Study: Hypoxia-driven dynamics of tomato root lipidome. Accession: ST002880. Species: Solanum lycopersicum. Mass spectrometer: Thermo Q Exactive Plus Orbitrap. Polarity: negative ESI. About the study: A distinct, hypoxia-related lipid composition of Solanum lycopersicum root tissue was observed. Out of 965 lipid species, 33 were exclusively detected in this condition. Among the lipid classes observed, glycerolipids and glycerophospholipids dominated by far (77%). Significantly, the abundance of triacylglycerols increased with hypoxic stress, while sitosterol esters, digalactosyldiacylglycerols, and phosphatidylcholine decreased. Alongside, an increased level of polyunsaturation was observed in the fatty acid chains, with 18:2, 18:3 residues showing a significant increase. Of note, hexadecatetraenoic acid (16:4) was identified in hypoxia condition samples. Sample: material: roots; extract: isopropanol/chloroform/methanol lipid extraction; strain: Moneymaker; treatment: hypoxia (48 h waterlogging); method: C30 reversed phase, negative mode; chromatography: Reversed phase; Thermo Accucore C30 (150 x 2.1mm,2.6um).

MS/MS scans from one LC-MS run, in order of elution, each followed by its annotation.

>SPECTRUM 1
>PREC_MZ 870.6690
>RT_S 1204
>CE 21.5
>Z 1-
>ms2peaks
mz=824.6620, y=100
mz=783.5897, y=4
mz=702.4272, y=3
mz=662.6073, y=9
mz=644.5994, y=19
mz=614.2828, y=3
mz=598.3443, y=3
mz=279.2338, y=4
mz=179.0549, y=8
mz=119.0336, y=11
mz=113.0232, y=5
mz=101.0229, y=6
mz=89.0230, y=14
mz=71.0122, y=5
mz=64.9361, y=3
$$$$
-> Ion formula C49H92NO11-; adduct and structure open. Likely class: Sphingolipids. (p = 1.00).
Peak assignments: 824.6620 C48H90NO9- loss of CH2O2; 662.6073 C42H80NO4-; 644.5994 C42H78NO3-

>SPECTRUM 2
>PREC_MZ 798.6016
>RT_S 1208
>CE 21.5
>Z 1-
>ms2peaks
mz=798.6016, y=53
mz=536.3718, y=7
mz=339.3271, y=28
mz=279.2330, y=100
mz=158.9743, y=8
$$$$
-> Likely formula C45H86NO8P ([M-H]-, ion C45H85NO8P-). Likely class: Glycerophospholipids. (p = 0.97).
Peak assignments: 798.6016 C45H85NO8P- precursor; 536.3718 C27H55NO7P-; 339.3271 C22H43O2-; 279.2330 C18H31O2-

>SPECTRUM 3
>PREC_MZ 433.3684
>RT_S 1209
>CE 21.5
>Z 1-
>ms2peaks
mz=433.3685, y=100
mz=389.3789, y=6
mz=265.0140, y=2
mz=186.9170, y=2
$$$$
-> Ion formula C28H49O3-; adduct and structure open. (p = 0.97).
Peak assignments: 433.3685 C28H49O3- precursor; 389.3789 C27H49O- loss of CO2

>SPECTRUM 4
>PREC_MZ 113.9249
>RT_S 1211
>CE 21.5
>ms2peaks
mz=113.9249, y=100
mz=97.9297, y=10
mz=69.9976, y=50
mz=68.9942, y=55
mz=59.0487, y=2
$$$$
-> Unassigned.

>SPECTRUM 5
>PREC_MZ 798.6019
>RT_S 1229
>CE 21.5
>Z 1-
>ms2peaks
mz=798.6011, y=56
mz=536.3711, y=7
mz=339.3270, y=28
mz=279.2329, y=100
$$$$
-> Likely formula C45H86NO8P ([M-H]-, ion C45H85NO8P-). Likely class: Glycerophospholipids. (p = 0.98).
Peak assignments: 798.6011 C45H85NO8P- precursor; 536.3711 C27H55NO7P-; 339.3270 C22H43O2-; 279.2329 C18H31O2-

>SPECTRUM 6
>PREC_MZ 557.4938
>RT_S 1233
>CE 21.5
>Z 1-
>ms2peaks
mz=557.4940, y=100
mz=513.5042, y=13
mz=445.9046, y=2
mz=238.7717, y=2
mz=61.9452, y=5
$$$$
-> Ion formula C37H65O3-; adduct and structure open. Likely class: Benzene and substituted derivatives. (p = 0.96).
Peak assignments: 557.4940 C37H65O3- precursor; 513.5042 C36H65O- loss of CO2

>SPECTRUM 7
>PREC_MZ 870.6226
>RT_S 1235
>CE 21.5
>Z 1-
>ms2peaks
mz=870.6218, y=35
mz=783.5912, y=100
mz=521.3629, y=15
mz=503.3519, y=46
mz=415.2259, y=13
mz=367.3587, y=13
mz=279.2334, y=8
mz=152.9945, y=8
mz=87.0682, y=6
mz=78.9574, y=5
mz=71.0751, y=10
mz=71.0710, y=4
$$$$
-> Likely formula C48H90NO10P ([M-H]-, ion C48H89NO10P-). (p = 0.99).
Peak assignments: 870.6218 C48H89NO10P- precursor; 783.5912 C45H84O8P- loss of C3H5NO2; 521.3629 C30H52NO4P-•; 503.3519 C30H50NO3P-•; 415.2259 C21H36O6P-; 367.3587 C24H47O2-; 279.2334 C18H31O2-

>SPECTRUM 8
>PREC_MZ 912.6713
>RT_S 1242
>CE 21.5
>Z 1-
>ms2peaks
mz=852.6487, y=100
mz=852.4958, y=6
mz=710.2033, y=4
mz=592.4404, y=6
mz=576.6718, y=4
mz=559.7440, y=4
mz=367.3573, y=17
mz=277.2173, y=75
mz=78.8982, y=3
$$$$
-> Lipid: PC 18:3_24:0 (C50H94NO8P, [M+HCOO]-).
Peak assignments: 852.6487 C49H91NO8P- loss of C2H4O2; 367.3573 C24H47O2-; 277.2173 C18H29O2-

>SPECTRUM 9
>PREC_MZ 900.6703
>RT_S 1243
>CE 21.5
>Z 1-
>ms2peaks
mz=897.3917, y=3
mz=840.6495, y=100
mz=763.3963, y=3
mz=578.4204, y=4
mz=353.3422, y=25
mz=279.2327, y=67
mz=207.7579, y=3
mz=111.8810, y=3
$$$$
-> [M+HCOO]- of PC 18:2_23:0, C49H94NO8P (rule-based lipid annotation).
Peak assignments: 840.6495 C48H91NO8P- loss of C2H4O2; 353.3422 C23H45O2-; 279.2327 C18H31O2-

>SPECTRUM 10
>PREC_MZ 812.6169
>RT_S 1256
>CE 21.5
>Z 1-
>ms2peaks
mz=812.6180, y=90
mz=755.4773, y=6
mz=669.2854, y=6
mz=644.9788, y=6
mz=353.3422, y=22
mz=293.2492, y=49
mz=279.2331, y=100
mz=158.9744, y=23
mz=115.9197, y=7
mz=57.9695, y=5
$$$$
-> Likely formula C46H88NO8P ([M-H]-, ion C46H87NO8P-). (p = 0.96).
Peak assignments: 812.6180 C46H87NO8P- precursor; 353.3422 C23H45O2-; 293.2492 C19H33O2-; 279.2331 C18H31O2-

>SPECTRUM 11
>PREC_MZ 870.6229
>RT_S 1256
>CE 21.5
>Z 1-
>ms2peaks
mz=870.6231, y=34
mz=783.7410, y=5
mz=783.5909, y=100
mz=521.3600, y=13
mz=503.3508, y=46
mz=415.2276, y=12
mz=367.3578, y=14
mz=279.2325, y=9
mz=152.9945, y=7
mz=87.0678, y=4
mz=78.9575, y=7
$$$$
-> Ion formula C48H89NO10P-; adduct and structure open. Likely class: Glycerophospholipids. (p = 0.99).
Peak assignments: 870.6231 C48H89NO10P- precursor; 783.5909 C45H84O8P- loss of C3H5NO2; 521.3600 C27H54O7P-; 503.3508 C27H52O6P-; 415.2276 C28H31O3-; 367.3578 C24H47O2-; 279.2325 C18H31O2-

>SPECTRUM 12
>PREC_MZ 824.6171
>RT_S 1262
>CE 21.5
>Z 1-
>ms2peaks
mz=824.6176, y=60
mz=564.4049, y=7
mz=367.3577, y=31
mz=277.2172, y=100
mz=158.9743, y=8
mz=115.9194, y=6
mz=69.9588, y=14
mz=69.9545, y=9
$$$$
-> Likely formula C47H88NO8P ([M-H]-, ion C47H87NO8P-). (p = 0.98).
Peak assignments: 824.6176 C47H87NO8P- precursor; 367.3577 C24H47O2-; 277.2172 C18H29O2-
